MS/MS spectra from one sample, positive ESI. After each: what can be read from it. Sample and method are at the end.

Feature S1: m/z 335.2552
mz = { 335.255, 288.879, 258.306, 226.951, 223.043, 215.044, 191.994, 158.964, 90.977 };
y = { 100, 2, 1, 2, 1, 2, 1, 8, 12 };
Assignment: No annotation. RT 7.9 min.

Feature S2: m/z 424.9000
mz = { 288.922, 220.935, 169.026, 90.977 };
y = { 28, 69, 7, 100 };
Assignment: Not annotated. RT 7.1 min.

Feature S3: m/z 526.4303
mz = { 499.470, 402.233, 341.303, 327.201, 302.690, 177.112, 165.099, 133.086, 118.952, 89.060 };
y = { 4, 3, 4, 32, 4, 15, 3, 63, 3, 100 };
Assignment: Likely formula C27H56O8 ([M+NH4]+, ion C27H60NO8+). Estimated probability 0.97. RT 7.2 min.
Annotated peaks: 327.201 C14H31O8+
Ranked candidates for C27H56O8 [M+NH4]+: CCCCCCCCCCCCCOCCOCCOCCOCCOCCOCCOCCO: 0.19; CCCCCCCCCCCC(C)OCCOCCOCCOCCOCCOCCOCCO (in silico): 0.10; something else: 0.71

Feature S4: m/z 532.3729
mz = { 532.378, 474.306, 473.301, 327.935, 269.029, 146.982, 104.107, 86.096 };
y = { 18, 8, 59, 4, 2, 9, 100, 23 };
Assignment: C26H56NO6P, seen as [M+Na]+: LPC O-18:0. Branching and the place of the chain on the backbone are not determined. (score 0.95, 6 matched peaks). RT 7.1 min.
Annotated peaks: 86.096 C5H12N+; 104.107 C5H14NO+; 146.982 C2H5NaO4P+; 473.301 C23H47NaO6P+ loss of C3H9N; 532.378 C26H56NNaO6P+ precursor

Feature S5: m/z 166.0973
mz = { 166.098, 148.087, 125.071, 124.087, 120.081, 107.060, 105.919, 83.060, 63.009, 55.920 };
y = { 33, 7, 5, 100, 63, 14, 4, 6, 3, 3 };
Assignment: Likely formula C8H11N3O ([M+H]+, ion C8H12N3O+). Estimated probability 0.84. RT 9.4 min.
Annotated peaks: 83.060 C4H7N2+ loss of C4H5NO; 107.060 C6H7N2+ loss of C2H5NO; 124.087 C6H10N3+ loss of C2H2O; 125.071 C6H9N2O+ loss of C2H3N; 148.087 C8H10N3+ loss of H2O; 166.098 C8H12N3O+ precursor

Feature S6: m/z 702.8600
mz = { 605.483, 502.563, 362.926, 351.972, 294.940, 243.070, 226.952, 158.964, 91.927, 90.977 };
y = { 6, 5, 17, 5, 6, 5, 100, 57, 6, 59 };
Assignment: No annotation. RT 8.9 min.

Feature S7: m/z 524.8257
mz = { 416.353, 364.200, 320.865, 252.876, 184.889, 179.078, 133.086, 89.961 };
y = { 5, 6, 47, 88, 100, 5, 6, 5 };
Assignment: Unknown. RT 8.4 min.

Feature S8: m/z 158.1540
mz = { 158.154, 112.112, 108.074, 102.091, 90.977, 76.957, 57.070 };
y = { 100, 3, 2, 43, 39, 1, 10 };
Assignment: Likely formula C9H19NO ([M+H]+, ion C9H20NO+). Estimated probability 0.99. RT 10.0 min.
Annotated peaks: 57.070 C4H9+; 102.091 C5H12NO+ loss of C4H8; 112.112 C7H14N+ loss of C2H6O; 158.154 C9H20NO+ precursor
Ranked candidates for C9H19NO [M+H]+: 3-methyl-N-(2-methylpropyl)butanamide, CC(C)CNC(=O)CC(C)C: 0.04; N,N-dibutylformamide, CCCCN(C=O)CCCC: 0.04; N-(2-methylpropyl)pentanamide, CCCCC(=O)NCC(C)C: 0.04; something else: 0.88

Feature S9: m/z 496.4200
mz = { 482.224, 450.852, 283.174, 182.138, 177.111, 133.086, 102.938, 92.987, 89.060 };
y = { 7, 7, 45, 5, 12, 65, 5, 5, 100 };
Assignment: Likely formula C26H54O7 ([M+NH4]+, ion C26H58NO7+). Estimated probability 0.90. RT 7.6 min.
Ranked candidates for C26H54O7 [M+NH4]+: 3,6,9,12,15,18-Hexaoxadotriacontan-1-ol, CCCCCCCCCCCCCCOCCOCCOCCOCCOCCOCCO: 0.30; CCCCCCCCCCCCC(C)OCCOCCOCCOCCOCCOCCO (in silico): 0.07; something else: 0.63

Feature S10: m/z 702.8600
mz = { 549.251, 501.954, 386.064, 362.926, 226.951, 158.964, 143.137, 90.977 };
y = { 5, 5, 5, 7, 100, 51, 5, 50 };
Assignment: Not annotated. RT 8.4 min.

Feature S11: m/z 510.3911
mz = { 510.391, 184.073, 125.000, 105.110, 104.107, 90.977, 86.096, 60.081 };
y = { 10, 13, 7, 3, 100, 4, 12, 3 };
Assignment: Lipid LPC O-18:0 (C26H56NO6P, [M+H]+), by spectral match. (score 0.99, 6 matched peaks). RT 7.1 min.
Annotated peaks: 60.081 C3H10N+; 86.096 C5H12N+; 104.107 C5H14NO+; 125.000 C2H6O4P+; 184.073 C5H15NO4P+; 510.391 C26H57NO6P+ precursor

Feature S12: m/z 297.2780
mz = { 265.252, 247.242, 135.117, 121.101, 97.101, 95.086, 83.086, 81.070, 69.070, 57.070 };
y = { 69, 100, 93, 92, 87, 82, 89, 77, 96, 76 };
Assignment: The ion is C19H37O2+. Class: Fatty Acyls. Estimated probability 1.00. RT 7.8 min.
Annotated peaks: 57.070 C4H9+; 69.070 C5H9+; 81.070 C6H9+; 83.086 C6H11+; 95.086 C7H11+; 97.101 C7H13+; 121.101 C9H13+; 135.117 C10H15+; 247.242 C18H31+ loss of CH6O2; 265.252 C18H33O+ loss of CH4O

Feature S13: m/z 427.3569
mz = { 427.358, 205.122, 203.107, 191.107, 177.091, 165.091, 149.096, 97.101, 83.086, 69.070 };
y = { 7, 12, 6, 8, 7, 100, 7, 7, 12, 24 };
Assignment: The ion is C29H47O2+. Estimated probability 0.99. RT 7.9 min.
Annotated peaks: 69.070 C5H9+; 83.086 C6H11+; 97.101 C7H13+; 149.096 C10H13O+; 165.091 C10H13O2+; 177.091 C11H13O2+; 191.107 C12H15O2+; 203.107 C13H15O2+; 205.122 C13H17O2+; 427.358 C29H47O2+ precursor

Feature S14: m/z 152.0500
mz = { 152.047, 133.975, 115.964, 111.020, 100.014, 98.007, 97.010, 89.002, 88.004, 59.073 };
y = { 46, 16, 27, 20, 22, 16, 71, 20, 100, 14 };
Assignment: No confident match or formula. RT 7.2 min.

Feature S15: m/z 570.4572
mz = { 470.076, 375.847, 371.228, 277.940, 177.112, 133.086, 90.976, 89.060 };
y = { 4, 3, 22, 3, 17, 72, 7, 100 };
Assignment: Likely formula C29H60O9 ([M+NH4]+, ion C29H64NO9+). Estimated probability 0.95. RT 7.2 min.
Annotated peaks: 89.060 C4H9O2+; 133.086 C6H13O3+; 177.112 C8H17O4+; 371.228 C16H35O9+
Ranked candidates for C29H60O9 [M+NH4]+: CCCCCCCCCCCC(C)OCCOCCOCCOCCOCCOCCOCCOCCO: 0.26; CCCCCCCCCCCCCOCCOCCOCCOCCOCCOCCOCCOCCO: 0.14; CCCCCCCCCCC(CC)OCCOCCOCCOCCOCCOCCOCCOCCO (in silico): 0.04; CCCCCCC(CCCCCC)OCCOCCOCCOCCOCCOCCOCCOCCO (in silico): 0.03; something else: 0.53

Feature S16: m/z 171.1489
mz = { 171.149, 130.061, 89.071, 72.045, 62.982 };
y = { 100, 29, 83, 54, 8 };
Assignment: Likely formula C9H18N2O ([M+H]+, ion C9H19N2O+). Estimated probability 0.93. RT 8.4 min.
Annotated peaks: 72.045 C3H6NO+ loss of C6H13N; 89.071 C3H9N2O+ loss of C6H10; 171.149 C9H19N2O+ precursor
Ranked candidates for C9H18N2O [M+H]+: 3-Cyclohexyl-1,1-dimethylurea, CN(C)C(=O)NC1CCCCC1: 0.25; something else: 0.75

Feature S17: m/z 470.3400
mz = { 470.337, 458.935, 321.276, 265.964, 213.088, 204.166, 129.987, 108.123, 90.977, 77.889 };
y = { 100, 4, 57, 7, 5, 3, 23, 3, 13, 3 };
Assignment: Not annotated. RT 7.2 min.

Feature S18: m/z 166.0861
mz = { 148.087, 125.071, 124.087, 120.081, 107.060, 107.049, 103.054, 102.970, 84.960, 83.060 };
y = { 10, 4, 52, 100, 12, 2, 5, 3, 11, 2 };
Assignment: C9H11NO2, seen as [M+H]+; assigned to Phenylalanine, NC(Cc1ccccc1)C(=O)O. Class: Carboxylic acids and derivatives. Estimated probability 0.90. RT 8.5 min.
Annotated peaks: 103.054 C8H7+ loss of CH5NO2; 120.081 C8H10N+ phenylalanine immonium
Ranked candidates for C9H11NO2 [M+H]+: Phenylalanine, NC(Cc1ccccc1)C(=O)O: 0.90; something else: 0.10

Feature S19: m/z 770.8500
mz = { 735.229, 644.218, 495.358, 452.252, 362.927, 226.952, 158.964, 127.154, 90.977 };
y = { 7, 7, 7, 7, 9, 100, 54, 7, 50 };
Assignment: Unknown. RT 9.1 min.

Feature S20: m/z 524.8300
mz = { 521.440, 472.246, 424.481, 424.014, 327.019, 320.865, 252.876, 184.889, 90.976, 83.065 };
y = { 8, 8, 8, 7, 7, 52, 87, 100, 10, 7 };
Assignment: Unassigned. RT 7.9 min.

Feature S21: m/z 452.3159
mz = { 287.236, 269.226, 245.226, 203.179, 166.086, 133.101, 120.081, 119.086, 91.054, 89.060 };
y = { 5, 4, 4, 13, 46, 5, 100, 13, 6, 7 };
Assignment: Likely formula C29H41NO3 ([M+H]+, ion C29H42NO3+). Estimated probability 0.95. RT 7.7 min.
Annotated peaks: 91.054 C7H7+; 119.086 C9H11+; 120.081 C8H10N+; 133.101 C10H13+; 166.086 C9H12NO2+; 203.179 C15H23+; 245.226 C18H29+; 269.226 C20H29+; 287.236 C20H31O+

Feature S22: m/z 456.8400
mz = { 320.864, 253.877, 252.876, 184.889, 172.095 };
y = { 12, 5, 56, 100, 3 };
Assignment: No confident match or formula. RT 8.5 min.

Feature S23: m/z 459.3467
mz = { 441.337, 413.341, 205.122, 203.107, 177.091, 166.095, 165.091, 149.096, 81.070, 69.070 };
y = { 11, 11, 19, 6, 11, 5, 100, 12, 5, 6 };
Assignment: The ion is C29H47O4+. Estimated probability 1.00. RT 7.7 min.
Annotated peaks: 69.070 C5H9+; 81.070 C6H9+; 149.096 C10H13O+; 165.091 C10H13O2+; 177.091 C11H13O2+; 203.107 C13H15O2+; 205.122 C13H17O2+; 413.341 C28H45O2+ loss of CH2O2; 441.337 C29H45O3+ loss of H2O

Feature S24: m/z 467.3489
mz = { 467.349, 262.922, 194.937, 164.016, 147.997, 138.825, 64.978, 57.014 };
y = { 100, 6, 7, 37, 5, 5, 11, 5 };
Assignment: No annotation. RT 7.1 min.

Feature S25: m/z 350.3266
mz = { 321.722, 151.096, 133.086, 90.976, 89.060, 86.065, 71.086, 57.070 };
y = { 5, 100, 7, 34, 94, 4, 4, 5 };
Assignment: Likely formula C19H40O4 ([M+NH4]+, ion C19H44NO4+). Class: Organooxygen compounds. Estimated probability 0.94. RT 7.3 min.
Annotated peaks: 57.070 C4H9+; 151.096 C6H15O4+
Ranked candidates for C19H40O4 [M+NH4]+: 2-[2-(2-tridecoxyethoxy)ethoxy]ethanol, CCCCCCCCCCCCCOCCOCCOCCO: 0.50; 2-[2-(2-tridecan-2-yloxyethoxy)ethoxy]ethanol, CCCCCCCCCCCC(C)OCCOCCOCCO: 0.09; something else: 0.41

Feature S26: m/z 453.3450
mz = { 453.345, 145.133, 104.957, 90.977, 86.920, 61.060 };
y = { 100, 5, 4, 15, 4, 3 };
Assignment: No annotation. RT 7.1 min.

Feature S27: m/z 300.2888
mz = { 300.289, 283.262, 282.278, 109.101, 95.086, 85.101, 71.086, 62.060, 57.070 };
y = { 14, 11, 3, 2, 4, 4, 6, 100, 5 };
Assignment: [M+H]+ of Palmitoylethanolamide (C18H37NO2); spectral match. CCCCCCCCCCCCCCCC(=O)NCCO Chain, branch and double-bond positions are not determined. RT 7.2 min.
Annotated peaks: 57.070 C4H9+; 62.060 C2H8NO+; 71.086 C5H11+; 85.101 C6H13+; 95.086 C7H11+; 109.101 C8H13+; 283.262 C18H35O2+ loss of NH3; 300.289 C18H38NO2+ precursor

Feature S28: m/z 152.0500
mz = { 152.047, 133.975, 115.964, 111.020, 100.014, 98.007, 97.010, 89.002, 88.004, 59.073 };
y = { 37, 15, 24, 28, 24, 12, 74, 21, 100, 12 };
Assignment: Unassigned. RT 7.8 min.

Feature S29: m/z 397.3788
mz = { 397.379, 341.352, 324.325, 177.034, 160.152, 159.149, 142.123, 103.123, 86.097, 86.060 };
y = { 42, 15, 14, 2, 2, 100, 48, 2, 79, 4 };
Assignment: Likely formula C24H48N2O2 ([M+H]+, ion C24H49N2O2+). Estimated probability 0.97. RT 7.6 min.
Annotated peaks: 86.060 C4H8NO+; 86.097 C5H12N+; 142.123 C8H16NO+; 159.149 C8H19N2O+; 324.325 C21H42NO+ loss of C3H7NO; 341.352 C21H45N2O+ loss of C3H4O; 397.379 C24H49N2O2+ precursor
Ranked candidates for C24H48N2O2 [M+H]+: CCCCCCCCCCCCCCCC(=O)NCCCCCNC(=O)CC (in silico): 0.13; something else: 0.87

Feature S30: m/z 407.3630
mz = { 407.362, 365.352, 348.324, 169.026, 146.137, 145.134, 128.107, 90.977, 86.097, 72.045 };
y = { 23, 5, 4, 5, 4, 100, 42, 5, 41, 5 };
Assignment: Likely formula C25H46N2O2 ([M+H]+, ion C25H47N2O2+). Estimated probability 0.95. RT 7.1 min.
Annotated peaks: 72.045 C3H6NO+; 86.097 C5H12N+; 128.107 C7H14NO+; 145.134 C7H17N2O+; 365.352 C23H45N2O+ loss of C2H2O; 407.362 C25H47N2O2+ precursor

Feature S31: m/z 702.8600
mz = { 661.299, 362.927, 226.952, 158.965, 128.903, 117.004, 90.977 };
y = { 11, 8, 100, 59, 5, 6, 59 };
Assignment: No confident match or formula. RT 7.9 min.

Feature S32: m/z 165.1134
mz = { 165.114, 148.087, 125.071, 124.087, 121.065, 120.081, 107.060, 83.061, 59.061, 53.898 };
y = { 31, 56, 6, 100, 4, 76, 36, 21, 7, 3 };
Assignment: The ion is C8H13N4+. Estimated probability 1.00. RT 9.1 min.
Annotated peaks: 59.061 C2H7N2+; 83.061 C4H7N2+ loss of C4H6N2; 107.060 C6H7N2+ loss of C2H6N2; 124.087 C6H10N3+ loss of C2H3N; 148.087 C8H10N3+ loss of NH3; 165.114 C8H13N4+ precursor

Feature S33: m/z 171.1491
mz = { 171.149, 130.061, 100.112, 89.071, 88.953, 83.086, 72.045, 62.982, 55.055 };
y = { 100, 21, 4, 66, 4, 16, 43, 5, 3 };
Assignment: Likely formula C9H18N2O ([M+H]+, ion C9H19N2O+). Estimated probability 0.94. RT 7.9 min.
Annotated peaks: 55.055 C4H7+; 72.045 C3H6NO+ loss of C6H13N; 83.086 C6H11+ loss of C3H8N2O; 89.071 C3H9N2O+ loss of C6H10; 100.112 C6H14N+ loss of C3H5NO; 171.149 C9H19N2O+ precursor

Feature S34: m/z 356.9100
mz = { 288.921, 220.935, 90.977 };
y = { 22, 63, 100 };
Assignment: Unknown. RT 7.1 min.

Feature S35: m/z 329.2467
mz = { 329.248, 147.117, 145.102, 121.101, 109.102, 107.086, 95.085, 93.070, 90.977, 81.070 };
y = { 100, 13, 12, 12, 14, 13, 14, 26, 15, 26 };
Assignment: The ion is C22H33O2+. Estimated probability 1.00. RT 7.6 min.
Annotated peaks: 81.070 C6H9+; 93.070 C7H9+; 95.085 C7H11+; 107.086 C8H11+; 109.102 C8H13+; 121.101 C9H13+; 145.102 C11H13+; 147.117 C11H15+; 329.248 C22H33O2+ precursor

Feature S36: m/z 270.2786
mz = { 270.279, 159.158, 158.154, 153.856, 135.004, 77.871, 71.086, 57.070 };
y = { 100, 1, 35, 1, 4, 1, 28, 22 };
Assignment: Likely formula C17H35NO ([M+H]+, ion C17H36NO+). Estimated probability 0.97. RT 7.7 min.
Annotated peaks: 57.070 C4H9+; 71.086 C5H11+; 158.154 C9H20NO+; 270.279 C17H36NO+ precursor
Ranked candidates for C17H35NO [M+H]+: N,N-bis(2-ethylhexyl)formamide, CCCCC(CC)CN(C=O)CC(CC)CCCC: 0.24; N-octylnonanamide, CCCCCCCCNC(=O)CCCCCCCC: 0.06; N,N-dioctylformamide, CCCCCCCCN(C=O)CCCCCCCC: 0.04; something else: 0.66

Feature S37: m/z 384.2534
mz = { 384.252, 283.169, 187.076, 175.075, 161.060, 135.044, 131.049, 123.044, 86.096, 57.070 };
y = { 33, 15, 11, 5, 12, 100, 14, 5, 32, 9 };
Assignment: [M+H]+ of guineensine (C24H33NO3); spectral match. CC(C)CNC(=O)C=CC=CCCCCCCC=Cc1ccc2c(c1)OCO2 Branching and double-bond position are not determined by this spectrum. RT 7.2 min.
Annotated peaks: 57.070 C4H9+; 86.096 C5H12N+; 123.044 C7H7O2+; 131.049 C9H7O+; 135.044 C8H7O2+; 161.060 C10H9O2+; 175.075 C11H11O2+; 187.076 C12H11O2+; 283.169 C19H23O2+; 384.252 C24H34NO3+ precursor

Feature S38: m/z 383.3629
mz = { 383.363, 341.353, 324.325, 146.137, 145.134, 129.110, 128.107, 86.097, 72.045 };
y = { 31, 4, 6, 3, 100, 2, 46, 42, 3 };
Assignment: Likely formula C23H46N2O2 ([M+H]+, ion C23H47N2O2+). Estimated probability 0.99. RT 7.4 min.
Annotated peaks: 86.097 C5H12N+; 128.107 C7H14NO+; 145.134 C7H17N2O+; 324.325 C21H42NO+ loss of C2H5NO; 341.353 C21H45N2O+ loss of C2H2O; 383.363 C23H47N2O2+ precursor
Ranked candidates for C23H46N2O2 [M+H]+: CCCCCCCCCCCCCCCC(=O)NCCCCCNC(C)=O (in silico): 0.19; something else: 0.81

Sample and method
Species: Homo sapiens
Instrument: Q Exactive
Study design: Human stool samples from people with inflammatory bowel disease were analysed by untargeted LC-MS/MS in positive mode. The set includes solvent blanks, washes, standard mixes and a QC.
Preparation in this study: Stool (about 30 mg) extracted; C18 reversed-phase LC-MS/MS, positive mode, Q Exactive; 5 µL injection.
Sample: clinical group: inflammatory bowel disease; material: feces; method: C18 reversed-phase, positive mode, Q Exactive
Dataset: SEED - Hyperbaric
Repository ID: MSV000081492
